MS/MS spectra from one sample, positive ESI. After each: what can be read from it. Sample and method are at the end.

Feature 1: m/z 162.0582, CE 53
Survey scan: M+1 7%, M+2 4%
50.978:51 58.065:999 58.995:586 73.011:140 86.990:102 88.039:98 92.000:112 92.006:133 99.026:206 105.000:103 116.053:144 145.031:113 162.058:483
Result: Likely formula C6H11NO2S ([M+H]+, ion C6H12NO2S+). Class: Carboxylic acids and derivatives. Retention 347 s.
Ranked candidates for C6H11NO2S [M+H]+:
- 0.29 CC1(C)NC(C(=O)O)CS1
- 0.24 2-ethyl-1,3-thiazolidine-4-carboxylic acid, CCC1NC(C(=O)O)CS1
- 0.04 6-methylthiomorpholine-3-carboxylic acid, CC1CNC(C(=O)O)CS1
- 0.43 none of these
Assigned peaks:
- 58.065: C3H8N+ (C3H4O2S lost)
- 58.995: C2H3S+ (C4H9NO2 lost)
- 73.011: C3H5S+ (C3H7NO2 lost)
- 86.990: C3H3OS+ (C3H9NO lost)
- 88.039: C3H6NO2+ (C3H6S lost)
- 99.026: C5H7S+ (CH5NO2 lost)
- 105.000: C3H5O2S+ (C3H7N lost)
- 116.053: C5H10NS+ (CH2O2 lost)
- 145.031: C6H9O2S+ (NH3 lost)
- 162.058: C6H12NO2S+ precursor

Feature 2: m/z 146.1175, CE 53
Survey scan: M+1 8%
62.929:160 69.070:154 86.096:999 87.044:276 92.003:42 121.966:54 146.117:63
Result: Ion formula C7H16NO2+; adduct and structure open. Class: Carboxylic acids and derivatives. Retention 352 s.
Assigned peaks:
- 69.070: C5H9+ (C2H7NO2 lost)
- 86.096: C5H12N+ (C2H4O2 lost)
- 87.044: C4H7O2+ (C3H9N lost)
- 146.117: C7H16NO2+ precursor

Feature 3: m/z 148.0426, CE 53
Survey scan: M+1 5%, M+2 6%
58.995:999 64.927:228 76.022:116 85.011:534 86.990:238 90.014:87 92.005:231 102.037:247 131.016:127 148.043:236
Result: Ion formula C5H10NO2S+; adduct and structure open. Class: Carboxylic acids and derivatives. Retention 353 s.
Assigned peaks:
- 58.995: C2H3S+ (C3H7NO2 lost)
- 76.022: C2H6NS+ (C3H4O2 lost)
- 85.011: C4H5S+ (CH5NO2 lost)
- 86.990: C3H3OS+ (C2H7NO lost)
- 102.037: C4H8NS+ (CH2O2 lost)
- 131.016: C5H7O2S+ (NH3 lost)
- 148.043: C5H10NO2S+ precursor

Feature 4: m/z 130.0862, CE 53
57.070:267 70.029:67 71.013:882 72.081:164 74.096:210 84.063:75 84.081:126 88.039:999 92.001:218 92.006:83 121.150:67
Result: Likely formula C6H11NO2 ([M+H]+, ion C6H12NO2+). Retention 353 s.
Ranked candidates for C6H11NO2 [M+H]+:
- 0.09 CC(C)NC(=O)C=CO (in silico)
- 0.03 3-propoxyprop-2-enamide, CCCOC=CC(N)=O
- 0.03 3-hydroxy-N-propylprop-2-enamide, CCCNC(=O)C=CO
- 0.85 none of these
Assigned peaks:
- 57.070: C4H9+ (C2H3NO2 lost)
- 70.029: C3H4NO+ (C3H8O lost)
- 71.013: C3H3O2+ (C3H9N lost)
- 72.081: C4H10N+ (C2H2O2 lost)
- 74.096: C4H12N+ (C2O2 lost)
- 84.081: C5H10N+ (CH2O2 lost)
- 88.039: C3H6NO2+ (C3H6 lost)

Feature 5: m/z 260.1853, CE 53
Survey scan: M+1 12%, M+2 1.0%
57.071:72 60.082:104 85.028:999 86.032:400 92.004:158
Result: Ion formula C13H26NO4+; adduct and structure open. Class: Fatty Acyls. Retention 353 s.
Assigned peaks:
- 57.071: C4H9+
- 60.082: C3H10N+
- 85.028: C4H5O2+ (C9H21NO2 lost)

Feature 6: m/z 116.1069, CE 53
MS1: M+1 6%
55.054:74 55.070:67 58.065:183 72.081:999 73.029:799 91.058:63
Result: Ion formula C6H14NO+; adduct and structure open. Retention 356 s.
Assigned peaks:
- 55.054: C4H7+ (C2H7NO lost)
- 58.065: C3H8N+ (C3H6O lost)
- 72.081: C4H10N+ (C2H4O lost)

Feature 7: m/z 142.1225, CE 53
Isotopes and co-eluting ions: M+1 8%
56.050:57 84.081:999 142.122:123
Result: Likely formula C8H15NO ([M+H]+, ion C8H16NO+). Retention 359 s.
Ranked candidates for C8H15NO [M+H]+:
- 0.42 Pelletierine, CC(=O)CC1CCCCN1
- 0.07 Hygrine, CC(=O)CC1CCCN1C
- 0.05 3-prop-2-enoxypiperidine, C=CCOC1CCCNC1
- 0.46 none of these
Assigned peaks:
- 56.050: C3H6N+ (C5H10O lost)
- 84.081: C5H10N+ (C3H6O lost)
- 142.122: C8H16NO+ precursor

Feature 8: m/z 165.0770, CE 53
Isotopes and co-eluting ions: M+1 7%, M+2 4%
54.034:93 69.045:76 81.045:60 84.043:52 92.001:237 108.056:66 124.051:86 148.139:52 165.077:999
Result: Ion formula C7H9N4O+; adduct and structure open. Retention 363 s.
Assigned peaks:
- 54.034: C3H4N+ (C4H5N3O lost)
- 69.045: C3H5N2+ (C4H4N2O lost)
- 81.045: C4H5N2+ (C3H4N2O lost)
- 92.001: C4N2O+•
- 108.056: C5H6N3+ (C2H3NO lost)
- 124.051: C5H6N3O+ (C2H3N lost)
- 165.077: C7H9N4O+ precursor

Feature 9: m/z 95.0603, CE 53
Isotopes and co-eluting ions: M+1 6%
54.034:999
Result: Ion formula C5H7N2+; adduct and structure open. Retention 365 s.
Assigned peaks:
- 54.034: C3H4N+ (C2H3N lost)

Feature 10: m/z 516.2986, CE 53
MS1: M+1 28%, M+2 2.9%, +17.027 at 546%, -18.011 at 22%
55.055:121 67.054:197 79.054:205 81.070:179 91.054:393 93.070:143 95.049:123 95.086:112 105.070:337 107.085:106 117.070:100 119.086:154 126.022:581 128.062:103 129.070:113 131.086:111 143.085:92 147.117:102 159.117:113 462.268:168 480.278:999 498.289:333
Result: Ion formula C26H46NO7S+; adduct and structure open. Class: Steroids and steroid derivatives. Retention 366 s.
Assigned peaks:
- 55.055: C4H7+
- 67.054: C5H7+
- 79.054: C6H7+
- 81.070: C6H9+
- 91.054: C7H7+
- 93.070: C7H9+
- 95.049: C6H7O+
- 95.086: C7H11+
- 105.070: C8H9+
- 107.085: C8H11+
- 117.070: C9H9+
- 119.086: C9H11+
- 126.022: C2H8NO3S+
- 128.062: C10H8+•
- 129.070: C10H9+
- 131.086: C10H11+
- 143.085: C11H11+
- 147.117: C11H15+
- 159.117: C12H15+
- 462.268: C26H40NO4S+ (3 H2O lost)
- 480.278: C26H42NO5S+ (2 H2O lost)
- 498.289: C26H44NO6S+ (H2O lost)

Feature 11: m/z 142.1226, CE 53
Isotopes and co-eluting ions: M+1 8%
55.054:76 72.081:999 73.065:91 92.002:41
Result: Ion formula C8H16NO+; adduct and structure open. Retention 366 s.
Assigned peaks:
- 55.054: C4H7+ (C4H9NO lost)
- 72.081: C4H10N+ (C4H6O lost)
- 73.065: C4H9O+ (C4H7N lost)

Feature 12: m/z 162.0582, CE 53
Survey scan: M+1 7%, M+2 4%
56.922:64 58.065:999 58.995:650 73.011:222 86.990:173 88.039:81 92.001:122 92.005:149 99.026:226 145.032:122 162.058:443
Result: Ion formula C6H12NO2S+; adduct and structure open. Class: Carboxylic acids and derivatives. Retention 369 s.
Assigned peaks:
- 58.065: C3H8N+ (C3H4O2S lost)
- 58.995: C2H3S+ (C4H9NO2 lost)
- 73.011: C3H5S+ (C3H7NO2 lost)
- 86.990: C3H3OS+ (C3H9NO lost)
- 88.039: C3H6NO2+ (C3H6S lost)
- 99.026: C5H7S+ (CH5NO2 lost)
- 145.032: C6H9O2S+ (NH3 lost)
- 162.058: C6H12NO2S+ precursor

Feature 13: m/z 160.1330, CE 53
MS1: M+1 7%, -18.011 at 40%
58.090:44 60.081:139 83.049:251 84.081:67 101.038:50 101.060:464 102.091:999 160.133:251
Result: Ion formula C8H18NO2+; adduct and structure open. Retention 373 s.
Assigned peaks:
- 60.081: C3H10N+ (C5H8O2 lost)
- 83.049: C5H7O+ (C3H11NO lost)
- 84.081: C5H10N+ (C3H8O2 lost)
- 101.060: C5H9O2+ (C3H9N lost)
- 102.091: C5H12NO+ (C3H6O lost)
- 160.133: C8H18NO2+ precursor

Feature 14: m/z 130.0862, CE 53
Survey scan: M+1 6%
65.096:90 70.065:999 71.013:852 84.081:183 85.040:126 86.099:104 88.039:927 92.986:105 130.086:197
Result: Ion formula C6H12NO2+; adduct and structure open. May be an in-source fragment. Retention 375 s.
Assigned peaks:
- 70.065: C4H8N+ (C2H4O2 lost)
- 71.013: C3H3O2+ (C3H9N lost)
- 84.081: C5H10N+ (CH2O2 lost)
- 88.039: C3H6NO2+ (C3H6 lost)
- 130.086: C6H12NO2+ precursor

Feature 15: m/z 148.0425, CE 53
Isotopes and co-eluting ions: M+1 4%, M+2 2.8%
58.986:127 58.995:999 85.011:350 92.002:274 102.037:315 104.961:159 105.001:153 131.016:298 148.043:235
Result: Ion formula C5H10NO2S+; adduct and structure open. Class: Carboxylic acids and derivatives. Retention 376 s.
Assigned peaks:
- 58.995: C2H3S+ (C3H7NO2 lost)
- 85.011: C4H5S+ (CH5NO2 lost)
- 102.037: C4H8NS+ (CH2O2 lost)
- 105.001: C3H5O2S+ (C2H5N lost)
- 131.016: C5H7O2S+ (NH3 lost)
- 148.043: C5H10NO2S+ precursor

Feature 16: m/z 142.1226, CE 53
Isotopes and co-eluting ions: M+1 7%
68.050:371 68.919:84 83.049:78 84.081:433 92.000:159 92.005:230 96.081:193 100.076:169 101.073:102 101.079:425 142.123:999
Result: Ion formula C8H16NO+; adduct and structure open. Retention 382 s.
Assigned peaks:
- 68.050: C4H6N+ (C4H10O lost)
- 83.049: C5H7O+ (C3H9N lost)
- 84.081: C5H10N+ (C3H6O lost)
- 96.081: C6H10N+ (C2H6O lost)
- 100.076: C5H10NO+ (C3H6 lost)
- 142.123: C8H16NO+ precursor

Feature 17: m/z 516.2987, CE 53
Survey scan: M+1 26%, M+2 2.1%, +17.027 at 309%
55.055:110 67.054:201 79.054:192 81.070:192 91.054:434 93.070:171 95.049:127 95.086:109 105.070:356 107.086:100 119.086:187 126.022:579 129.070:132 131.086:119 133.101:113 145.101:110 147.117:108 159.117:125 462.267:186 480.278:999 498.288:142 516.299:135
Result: Ion formula C26H46NO7S+; adduct and structure open. Class: Steroids and steroid derivatives. Retention 389 s.
Assigned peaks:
- 55.055: C4H7+
- 67.054: C5H7+
- 79.054: C6H7+
- 81.070: C6H9+
- 91.054: C7H7+
- 93.070: C7H9+
- 95.049: C6H7O+
- 95.086: C7H11+
- 105.070: C8H9+
- 107.086: C8H11+
- 119.086: C9H11+
- 126.022: C2H8NO3S+
- 129.070: C10H9+
- 131.086: C10H11+
- 133.101: C10H13+
- 145.101: C11H13+
- 147.117: C11H15+
- 159.117: C12H15+
- 462.267: C26H40NO4S+ (3 H2O lost)
- 480.278: C26H42NO5S+ (2 H2O lost)
- 498.288: C26H44NO6S+ (H2O lost)
- 516.299: C26H46NO7S+ precursor

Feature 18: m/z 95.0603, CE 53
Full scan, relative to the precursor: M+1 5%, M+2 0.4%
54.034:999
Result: Ion formula C5H7N2+; adduct and structure open. Retention 389 s.
Assigned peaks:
- 54.034: C3H4N+ (C2H3N lost)

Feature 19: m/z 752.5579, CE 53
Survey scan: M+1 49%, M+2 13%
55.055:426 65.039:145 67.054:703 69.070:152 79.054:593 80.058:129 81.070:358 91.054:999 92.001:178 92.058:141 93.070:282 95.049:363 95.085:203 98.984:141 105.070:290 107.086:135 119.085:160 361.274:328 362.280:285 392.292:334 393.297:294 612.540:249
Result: Ion formula C43H79NO7P+; adduct and structure open. Class: Glycerophospholipids. Retention 393 s.
Assigned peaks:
- 55.055: C4H7+
- 65.039: C5H5+
- 67.054: C5H7+
- 69.070: C5H9+
- 79.054: C6H7+
- 81.070: C6H9+
- 91.054: C7H7+
- 93.070: C7H9+
- 95.049: C6H7O+
- 95.085: C7H11+
- 98.984: H4O4P+
- 105.070: C8H9+
- 107.086: C8H11+
- 119.085: C9H11+
- 361.274: C23H37O3+
- 392.292: C20H43NO4P+

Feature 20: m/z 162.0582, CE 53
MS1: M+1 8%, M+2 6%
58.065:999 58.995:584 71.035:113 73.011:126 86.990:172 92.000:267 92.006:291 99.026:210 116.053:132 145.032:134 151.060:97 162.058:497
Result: Likely formula C6H11NO2S ([M+H]+, ion C6H12NO2S+). Class: Carboxylic acids and derivatives. Retention 399 s.
Ranked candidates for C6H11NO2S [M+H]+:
- 0.29 CC1(C)NC(C(=O)O)CS1
- 0.24 2-ethyl-1,3-thiazolidine-4-carboxylic acid, CCC1NC(C(=O)O)CS1
- 0.04 6-methylthiomorpholine-3-carboxylic acid, CC1CNC(C(=O)O)CS1
- 0.43 none of these
Assigned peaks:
- 58.065: C3H8N+ (C3H4O2S lost)
- 58.995: C2H3S+ (C4H9NO2 lost)
- 73.011: C3H5S+ (C3H7NO2 lost)
- 86.990: C3H3OS+ (C3H9NO lost)
- 99.026: C5H7S+ (CH5NO2 lost)
- 116.053: C5H10NS+ (CH2O2 lost)
- 145.032: C6H9O2S+ (NH3 lost)
- 162.058: C6H12NO2S+ precursor

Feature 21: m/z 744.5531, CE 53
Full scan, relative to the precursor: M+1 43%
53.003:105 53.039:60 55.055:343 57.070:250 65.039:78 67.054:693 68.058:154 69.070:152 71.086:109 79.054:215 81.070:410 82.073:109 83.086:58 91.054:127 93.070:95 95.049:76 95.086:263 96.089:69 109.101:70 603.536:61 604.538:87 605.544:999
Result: Ion formula C41H79NO8P+; adduct and structure open. Class: Glycerophospholipids. Retention 406 s.
Assigned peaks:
- 53.003: C3HO+
- 53.039: C4H5+
- 55.055: C4H7+
- 57.070: C4H9+
- 65.039: C5H5+
- 67.054: C5H7+
- 69.070: C5H9+
- 71.086: C5H11+
- 79.054: C6H7+
- 81.070: C6H9+
- 83.086: C6H11+
- 91.054: C7H7+
- 93.070: C7H9+
- 95.049: C6H7O+
- 95.086: C7H11+
- 109.101: C8H13+
- 603.536: C39H71O4+ (C2H8NO4P lost)

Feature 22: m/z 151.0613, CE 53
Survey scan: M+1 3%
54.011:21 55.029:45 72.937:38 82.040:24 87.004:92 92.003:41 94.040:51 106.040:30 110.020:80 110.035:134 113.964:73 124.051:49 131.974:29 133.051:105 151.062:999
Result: Ion formula C6H7N4O+; adduct and structure open. Class: Imidazopyrimidines. Retention 406 s.
Assigned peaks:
- 55.029: C2H3N2+ (C4H4N2O lost)
- 82.040: C3H4N3+ (C3H3NO lost)
- 94.040: C4H4N3+ (C2H3NO lost)
- 106.040: C5H4N3+ (CH3NO lost)
- 110.035: C4H4N3O+ (C2H3N lost)
- 124.051: C5H6N3O+ (HCN lost)
- 133.051: C6H5N4+ (H2O lost)
- 151.062: C6H7N4O+ precursor

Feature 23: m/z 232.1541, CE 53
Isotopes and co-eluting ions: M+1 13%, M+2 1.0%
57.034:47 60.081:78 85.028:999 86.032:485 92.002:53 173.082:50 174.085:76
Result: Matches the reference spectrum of CAR 4:0: C11H21NO4, ion [M+H]+. Class: acylcarnitine. Retention 406 s.
Assigned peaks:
- 57.034: C3H5O+ (C8H17NO3 lost)
- 60.081: C3H10N+ (C8H12O4 lost)
- 85.028: C4H5O2+ (C7H17NO2 lost)

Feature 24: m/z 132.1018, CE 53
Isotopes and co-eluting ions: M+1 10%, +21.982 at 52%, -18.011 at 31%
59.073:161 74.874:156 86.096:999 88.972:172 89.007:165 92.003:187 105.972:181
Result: Likely formula C6H13NO2 ([M+H]+, ion C6H14NO2+). Class: Carboxylic acids and derivatives. Retention 409 s.
Ranked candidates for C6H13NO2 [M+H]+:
- 0.18 Isoleucine, CCC(C)C(N)C(=O)O
- 0.04 Leucine, CC(C)CC(N)C(=O)O
- 0.78 none of these
Assigned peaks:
- 86.096: C5H12N+ (CH2O2 lost)

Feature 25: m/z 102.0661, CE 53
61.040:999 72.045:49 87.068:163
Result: Ion formula C3H8N3O+; adduct and structure open. Retention 409 s.

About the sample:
Organism: Mus musculus
Mass spectrometer: Thermo Q Exactive Orbitrap
Run details: material: duodenum intestinal content; dose: 3 µg per mouse; treatment: intracerebroventricular leptin; time: 4 h after injection; sample source: Intestinal content; treatment group: Leptin
Project: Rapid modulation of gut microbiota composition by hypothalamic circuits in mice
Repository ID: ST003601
